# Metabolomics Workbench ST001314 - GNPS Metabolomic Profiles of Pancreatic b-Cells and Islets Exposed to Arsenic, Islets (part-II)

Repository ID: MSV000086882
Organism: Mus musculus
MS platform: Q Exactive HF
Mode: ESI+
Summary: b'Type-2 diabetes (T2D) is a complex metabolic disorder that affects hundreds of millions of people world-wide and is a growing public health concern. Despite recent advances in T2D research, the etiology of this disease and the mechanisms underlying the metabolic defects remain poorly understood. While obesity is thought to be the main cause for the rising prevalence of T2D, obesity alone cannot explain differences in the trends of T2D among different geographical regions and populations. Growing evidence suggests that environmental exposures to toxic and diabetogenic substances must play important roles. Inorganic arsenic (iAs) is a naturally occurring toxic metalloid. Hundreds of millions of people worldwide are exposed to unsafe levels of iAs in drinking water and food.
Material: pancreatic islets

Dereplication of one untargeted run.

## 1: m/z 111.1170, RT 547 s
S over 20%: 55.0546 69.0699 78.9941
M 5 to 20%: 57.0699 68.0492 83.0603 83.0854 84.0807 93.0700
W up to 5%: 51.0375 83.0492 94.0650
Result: Composition C8H15+; not identified further. Estimated probability 1.00.
Candidates for C8H16O [M+H-H2O]+, with the chance of each: Octanal, CCCCCCCC=O 0.21; 1-Octen-3-ol, C=CC(O)CCCCC 0.06; 2-Octen-4-ol, CC=CC(O)CCCC 0.05; 3-Octen-2-ol, CCCCC=CC(C)O 0.04; other 0.64
Assigned peaks: 55.0546 C4H7+ (C4H8 lost); 57.0699 C4H9+ (C4H6 lost); 69.0699 C5H9+ (C3H6 lost); 83.0854 C6H11+ (C2H4 lost)

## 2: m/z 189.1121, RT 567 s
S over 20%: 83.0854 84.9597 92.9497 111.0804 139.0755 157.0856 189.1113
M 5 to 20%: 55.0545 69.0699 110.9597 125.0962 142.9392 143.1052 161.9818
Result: Composition C9H17O4+; not identified further. Possibly formed in the source. Estimated probability 1.00.
Assigned peaks: 55.0545 C4H7+ (C5H10O4 lost); 69.0699 C5H9+ (C4H8O4 lost); 83.0854 C6H11+ (C3H6O4 lost); 111.0804 C7H11O+ (C2H6O3 lost); 125.0962 C8H13O+ (CH2O2 + H2O lost); 139.0755 C8H11O2+ (CH6O2 lost); 157.0856 C8H13O3+ (CH4O lost); 189.1113 C9H17O4+ precursor

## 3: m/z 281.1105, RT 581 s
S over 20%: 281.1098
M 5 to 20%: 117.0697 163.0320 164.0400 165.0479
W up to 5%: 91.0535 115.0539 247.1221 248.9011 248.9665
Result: Composition C17H17N2S+; not identified further. Estimated probability 0.99.
Assigned peaks: 115.0539 C9H7+ (C8H10N2S lost); 117.0697 C9H9+ (C8H8N2S lost); 163.0320 C8H7N2S+ (C9H10 lost); 164.0400 C8H8N2S+•; 165.0479 C8H9N2S+ (C9H8 lost); 247.1221 C17H15N2+ (H2S lost); 281.1098 C17H17N2S+ precursor

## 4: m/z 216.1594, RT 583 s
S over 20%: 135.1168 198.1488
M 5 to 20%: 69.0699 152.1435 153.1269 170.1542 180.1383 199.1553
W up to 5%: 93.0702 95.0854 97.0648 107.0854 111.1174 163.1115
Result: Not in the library, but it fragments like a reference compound (CCCC(C)CC(CN)CC(=O)O) offset by +27.9949 = +CO. Likely C11H21NO3, observed as [M+H]+. The link is tentative.
Assigned peaks: 69.0699 C5H9+ (C6H13NO3 lost); 93.0702 C7H9+ (C4H13NO3 lost); 95.0854 C7H11+ (C4H11NO3 lost); 97.0648 C6H9O+ (C5H13NO2 lost); 107.0854 C8H11+ (C3H11NO3 lost); 111.1174 C8H15+ (C3H7NO3 lost); 135.1168 C10H15+ (CH7NO3 lost); 152.1435 C10H18N+ (CH2O2 + H2O lost); 153.1269 C10H17O+ (CH5NO2 lost); 163.1115 C11H15O+ (2 H2O + NH3 lost); 170.1542 C10H20NO+ (CH2O2 lost); 180.1383 C11H18NO+ (2 H2O lost); 198.1488 C11H20NO2+ (H2O lost)

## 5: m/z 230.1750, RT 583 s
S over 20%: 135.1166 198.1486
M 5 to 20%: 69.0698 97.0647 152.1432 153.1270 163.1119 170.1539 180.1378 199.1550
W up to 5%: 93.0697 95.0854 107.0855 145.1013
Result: Likely formula C12H23NO3 ([M+H]+, ion C12H24NO3+). Estimated probability 1.00.
Assigned peaks: 69.0698 C5H9+ (C7H15NO3 lost); 97.0647 C6H9O+ (C6H15NO2 lost); 107.0855 C8H11+ (C4H13NO3 lost); 135.1166 C10H15+ (C2H9NO3 lost); 152.1432 C10H18N+ (C2H6O3 lost); 153.1270 C10H17O+ (C2H7NO2 lost); 163.1119 C11H15O+ (CH9NO2 lost); 170.1539 C10H20NO+ (C2H4O2 lost); 180.1378 C11H18NO+ (CH6O2 lost); 198.1486 C11H20NO2+ (CH4O lost)

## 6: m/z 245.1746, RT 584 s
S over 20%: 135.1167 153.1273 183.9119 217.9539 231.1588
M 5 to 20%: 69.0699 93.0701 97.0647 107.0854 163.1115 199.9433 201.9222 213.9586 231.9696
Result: Likely formula C13H24O4 ([M+H]+, ion C13H25O4+). Estimated probability 0.95.
Candidates for C13H24O4 [M+H]+, with the chance of each: Dimethyl undecanedioate, COC(=O)CCCCCCCCCC(=O)OC 0.14; 12-methoxy-12-oxododecanoic acid, COC(=O)CCCCCCCCCCC(=O)O 0.04; other 0.82
Assigned peaks: 69.0699 C5H9+ (C8H16O4 lost); 93.0701 C7H9+ (C6H16O4 lost); 97.0647 C6H9O+ (C7H16O3 lost); 107.0854 C8H11+ (C5H14O4 lost); 135.1167 C10H15+ (C3H10O4 lost); 153.1273 C10H17O+ (C3H8O3 lost); 163.1115 C11H15O+ (C2H10O3 lost); 231.1588 C12H23O4+ (CH2 lost)

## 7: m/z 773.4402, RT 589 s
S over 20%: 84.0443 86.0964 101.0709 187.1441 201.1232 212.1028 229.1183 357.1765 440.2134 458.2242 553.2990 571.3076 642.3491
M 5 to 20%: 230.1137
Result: Likely formula C34H60N8O12 ([M+H]+, ion C34H61N8O12+). Estimated probability 0.98.
Assigned peaks: 84.0443 C4H6NO+; 86.0964 C5H12N+; 101.0709 C4H9N2O+; 187.1441 C9H19N2O2+; 201.1232 C9H17N2O3+; 212.1028 C9H14N3O3+; 229.1183 C10H17N2O4+; 230.1137 C9H16N3O4+; 357.1765 C15H25N4O6+; 571.3076 C25H43N6O9+

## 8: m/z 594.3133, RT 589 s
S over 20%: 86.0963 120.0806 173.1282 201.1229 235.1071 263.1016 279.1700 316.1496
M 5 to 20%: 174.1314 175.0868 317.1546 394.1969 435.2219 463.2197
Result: Likely formula C28H43N5O9 ([M+H]+, ion C28H44N5O9+). Estimated probability 1.00.
Assigned peaks: 86.0963 C5H12N+; 120.0806 C8H10N+; 173.1282 C8H17N2O2+; 175.0868 C10H11N2O+; 201.1229 C9H17N2O3+; 235.1071 C12H15N2O3+; 263.1016 C13H15N2O4+; 279.1700 C15H23N2O3+; 316.1496 C13H22N3O6+; 394.1969 C19H28N3O6+; 435.2219 C18H33N3O9+•

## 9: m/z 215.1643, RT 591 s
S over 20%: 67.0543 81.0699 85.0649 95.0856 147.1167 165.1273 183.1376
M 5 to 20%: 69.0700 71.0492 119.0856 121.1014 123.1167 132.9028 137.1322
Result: Likely formula C12H22O3 ([M+H]+, ion C12H23O3+). Estimated probability 0.98.
Assigned peaks: 67.0543 C5H7+ (C7H16O3 lost); 69.0700 C5H9+ (C7H14O3 lost); 71.0492 C4H7O+ (C8H16O2 lost); 81.0699 C6H9+ (C6H14O3 lost); 85.0649 C5H9O+ (C7H14O2 lost); 95.0856 C7H11+ (C5H12O3 lost); 119.0856 C9H11+ (C3H12O3 lost); 121.1014 C9H13+ (C3H10O3 lost); 123.1167 C9H15+ (C3H8O3 lost); 137.1322 C10H17+ (C2H6O3 lost); 147.1167 C11H15+ (CH8O3 lost); 165.1273 C11H17O+ (CH6O2 lost); 183.1376 C11H19O2+ (CH4O lost)

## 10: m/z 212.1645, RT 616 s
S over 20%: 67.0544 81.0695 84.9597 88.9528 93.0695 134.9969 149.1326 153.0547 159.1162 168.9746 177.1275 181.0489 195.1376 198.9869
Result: Likely formula C12H18O2 ([M+NH4]+, ion C12H22NO2+). Estimated probability 0.95.
Assigned peaks: 67.0544 C5H7+ (C7H15NO2 lost); 81.0695 C6H9+ (C6H13NO2 lost); 93.0695 C7H9+ (C5H13NO2 lost); 149.1326 C11H17+ (CH5NO2 lost); 159.1162 C12H15+ (2 H2O + NH3 lost); 177.1275 C12H17O+ (H2O + NH3 lost); 195.1376 C12H19O2+ (NH3 lost)

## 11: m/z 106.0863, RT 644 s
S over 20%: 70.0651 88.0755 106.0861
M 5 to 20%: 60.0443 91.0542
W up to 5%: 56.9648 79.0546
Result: Composition C4H12NO2+; not identified further. Estimated probability 1.00.
Assigned peaks: 60.0443 C2H6NO+ (C2H6O lost); 70.0651 C4H8N+ (2 H2O lost); 88.0755 C4H10NO+ (H2O lost); 106.0861 C4H12NO2+ precursor

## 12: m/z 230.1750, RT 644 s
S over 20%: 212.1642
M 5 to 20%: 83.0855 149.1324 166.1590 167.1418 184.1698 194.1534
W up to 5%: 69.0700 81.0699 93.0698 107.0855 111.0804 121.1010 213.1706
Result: Likely formula C12H23NO3 ([M+H]+, ion C12H24NO3+). Likely class: Fatty Acyls. Estimated probability 0.98.
Candidates for C12H23NO3 [M+H]+, with the chance of each: 12-amino-12-oxododecanoic acid, NC(=O)CCCCCCCCCCC(=O)O (in silico) 0.21; other 0.79
Assigned peaks: 83.0855 C6H11+ (C6H13NO3 lost); 149.1324 C11H17+ (CH7NO3 lost); 166.1590 C11H20N+ (CH2O2 + H2O lost); 184.1698 C11H22NO+ (CH2O2 lost); 194.1534 C12H20NO+ (2 H2O lost); 212.1642 C12H22NO2+ (H2O lost)

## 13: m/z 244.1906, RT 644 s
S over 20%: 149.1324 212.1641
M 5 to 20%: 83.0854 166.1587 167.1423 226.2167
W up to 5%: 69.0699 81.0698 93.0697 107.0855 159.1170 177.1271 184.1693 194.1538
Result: Likely formula C13H25NO3 ([M+H]+, ion C13H26NO3+). Estimated probability 0.99.
Assigned peaks: 81.0698 C6H9+ (C7H17NO3 lost); 83.0854 C6H11+ (C7H15NO3 lost); 93.0697 C7H9+ (C6H17NO3 lost); 149.1324 C11H17+ (C2H9NO3 lost); 159.1170 C12H15+ (CH11NO3 lost); 166.1587 C11H20N+ (C2H6O3 lost); 167.1423 C11H19O+ (C2H7NO2 lost); 184.1693 C11H22NO+ (C2H4O2 lost); 194.1538 C12H20NO+ (CH6O2 lost); 212.1641 C12H22NO2+ (CH4O lost)

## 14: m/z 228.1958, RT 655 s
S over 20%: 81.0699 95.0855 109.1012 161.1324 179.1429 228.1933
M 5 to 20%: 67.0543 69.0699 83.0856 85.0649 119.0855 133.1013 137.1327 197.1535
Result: Composition C13H26NO2+; not identified further. Estimated probability 1.00.
Assigned peaks: 67.0543 C5H7+ (C8H19NO2 lost); 69.0699 C5H9+ (C8H17NO2 lost); 81.0699 C6H9+ (C7H17NO2 lost); 83.0856 C6H11+ (C7H15NO2 lost); 85.0649 C5H9O+ (C8H17NO lost); 95.0855 C7H11+ (C6H15NO2 lost); 109.1012 C8H13+ (C5H13NO2 lost); 119.0855 C9H11+ (C4H15NO2 lost); 133.1013 C10H13+ (C3H13NO2 lost); 137.1327 C10H17+ (C3H9NO2 lost); 161.1324 C12H17+ (CH9NO2 lost); 179.1429 C12H19O+ (CH7NO lost); 197.1535 C12H21O2+ (CH5N lost); 228.1933 C13H26NO2+ precursor

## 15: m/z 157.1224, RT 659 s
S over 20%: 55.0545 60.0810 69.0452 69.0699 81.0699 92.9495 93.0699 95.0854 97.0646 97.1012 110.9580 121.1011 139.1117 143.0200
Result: Likely formula C9H16O2 ([M+H]+, ion C9H17O2+). Estimated probability 0.94.
Candidates for C9H16O2 [M+H]+, with the chance of each: Delta-nonalactone, CCCCC1CCCC(=O)O1 0.19; -Nonanolactone, CCCCCC1CCC(=O)O1 0.05; 8-ethyloxocan-2-one, CCC1CCCCCC(=O)O1 0.05; 3-Methyl-4-octanolide, CCCCC1OC(=O)CC1C 0.03; other 0.68
Assigned peaks: 55.0545 C4H7+ (C5H10O2 lost); 69.0699 C5H9+ (C4H8O2 lost); 81.0699 C6H9+ (C3H8O2 lost); 93.0699 C7H9+ (C2H8O2 lost); 95.0854 C7H11+ (C2H6O2 lost); 97.0646 C6H9O+ (C3H8O lost); 97.1012 C7H13+ (C2H4O2 lost); 121.1011 C9H13+ (2 H2O lost); 139.1117 C9H15O+ (H2O lost)

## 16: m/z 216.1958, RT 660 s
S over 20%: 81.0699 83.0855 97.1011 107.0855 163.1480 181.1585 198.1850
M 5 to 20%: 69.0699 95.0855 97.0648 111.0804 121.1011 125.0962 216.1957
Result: Composition C12H26NO2+; not identified further. Estimated probability 1.00.
Assigned peaks: 69.0699 C5H9+ (C7H17NO2 lost); 81.0699 C6H9+ (C6H17NO2 lost); 83.0855 C6H11+ (C6H15NO2 lost); 95.0855 C7H11+ (C5H15NO2 lost); 97.0648 C6H9O+ (C6H17NO lost); 97.1011 C7H13+ (C5H13NO2 lost); 107.0855 C8H11+ (C4H15NO2 lost); 111.0804 C7H11O+ (C5H15NO lost); 121.1011 C9H13+ (C3H13NO2 lost); 163.1480 C12H19+ (2 H2O + NH3 lost); 181.1585 C12H21O+ (H2O + NH3 lost); 198.1850 C12H24NO+ (H2O lost); 216.1957 C12H26NO2+ precursor

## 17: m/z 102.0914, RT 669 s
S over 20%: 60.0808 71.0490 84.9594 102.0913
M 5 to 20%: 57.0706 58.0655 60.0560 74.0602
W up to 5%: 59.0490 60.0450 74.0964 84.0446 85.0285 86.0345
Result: Composition C5H12NO+; not identified further. Estimated probability 1.00.
Assigned peaks: 57.0706 C4H9+ (CH3NO lost); 58.0655 C3H8N+ (C2H4O lost); 59.0490 C3H7O+ (C2H5N lost); 60.0450 C2H6NO+ (C3H6 lost); 60.0808 C3H10N+ (C2H2O lost); 71.0490 C4H7O+ (CH5N lost); 74.0602 C3H8NO+ (C2H4 lost); 74.0964 C4H12N+ (CO lost); 102.0913 C5H12NO+ precursor

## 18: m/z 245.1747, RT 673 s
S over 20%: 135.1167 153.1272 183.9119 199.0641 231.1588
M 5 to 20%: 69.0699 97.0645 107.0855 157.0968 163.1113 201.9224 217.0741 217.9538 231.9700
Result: Likely formula C13H24O4 ([M+H]+, ion C13H25O4+). Estimated probability 0.95.
Candidates for C13H24O4 [M+H]+, with the chance of each: Dimethyl undecanedioate, COC(=O)CCCCCCCCCC(=O)OC 0.14; 12-methoxy-12-oxododecanoic acid, COC(=O)CCCCCCCCCCC(=O)O 0.04; other 0.82
Assigned peaks: 69.0699 C5H9+ (C8H16O4 lost); 97.0645 C6H9O+ (C7H16O3 lost); 107.0855 C8H11+ (C5H14O4 lost); 135.1167 C10H15+ (C3H10O4 lost); 153.1272 C10H17O+ (C3H8O3 lost); 163.1113 C11H15O+ (C2H10O3 lost); 231.1588 C12H23O4+ (CH2 lost)

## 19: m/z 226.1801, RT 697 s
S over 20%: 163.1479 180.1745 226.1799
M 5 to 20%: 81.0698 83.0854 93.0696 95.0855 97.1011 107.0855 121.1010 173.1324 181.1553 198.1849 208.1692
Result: Composition C13H24NO2+; not identified further. Possibly formed in the source. Estimated probability 1.00.
Assigned peaks: 81.0698 C6H9+ (C7H15NO2 lost); 83.0854 C6H11+ (C7H13NO2 lost); 93.0696 C7H9+ (C6H15NO2 lost); 95.0855 C7H11+ (C6H13NO2 lost); 97.1011 C7H13+ (C6H11NO2 lost); 107.0855 C8H11+ (C5H13NO2 lost); 121.1010 C9H13+ (C4H11NO2 lost); 163.1479 C12H19+ (CH5NO2 lost); 173.1324 C13H17+ (2 H2O + NH3 lost); 180.1745 C12H22N+ (CH2O2 lost); 198.1849 C12H24NO+ (CO lost); 208.1692 C13H22NO+ (H2O lost); 226.1799 C13H24NO2+ precursor

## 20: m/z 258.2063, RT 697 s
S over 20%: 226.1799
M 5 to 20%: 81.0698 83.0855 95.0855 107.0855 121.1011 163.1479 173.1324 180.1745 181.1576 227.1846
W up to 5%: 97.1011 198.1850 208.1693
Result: Likely formula C14H27NO3 ([M+H]+, ion C14H28NO3+). Estimated probability 0.99.
Candidates for C14H27NO3 [M+H]+, with the chance of each: COC(=O)CCCCCCCCCCCC(N)=O (in silico) 0.09; 14-amino-14-oxotetradecanoic acid, NC(=O)CCCCCCCCCCCCC(=O)O (in silico) 0.03; other 0.88
Assigned peaks: 81.0698 C6H9+ (C8H19NO3 lost); 83.0855 C6H11+ (C8H17NO3 lost); 95.0855 C7H11+ (C7H17NO3 lost); 97.1011 C7H13+ (C7H15NO3 lost); 107.0855 C8H11+ (C6H17NO3 lost); 121.1011 C9H13+ (C5H15NO3 lost); 163.1479 C12H19+ (C2H9NO3 lost); 173.1324 C13H17+ (CH11NO3 lost); 180.1745 C12H22N+ (C2H6O3 lost); 181.1576 C12H21O+ (C2H7NO2 lost); 198.1850 C12H24NO+ (C2H4O2 lost); 226.1799 C13H24NO2+ (CH4O lost)
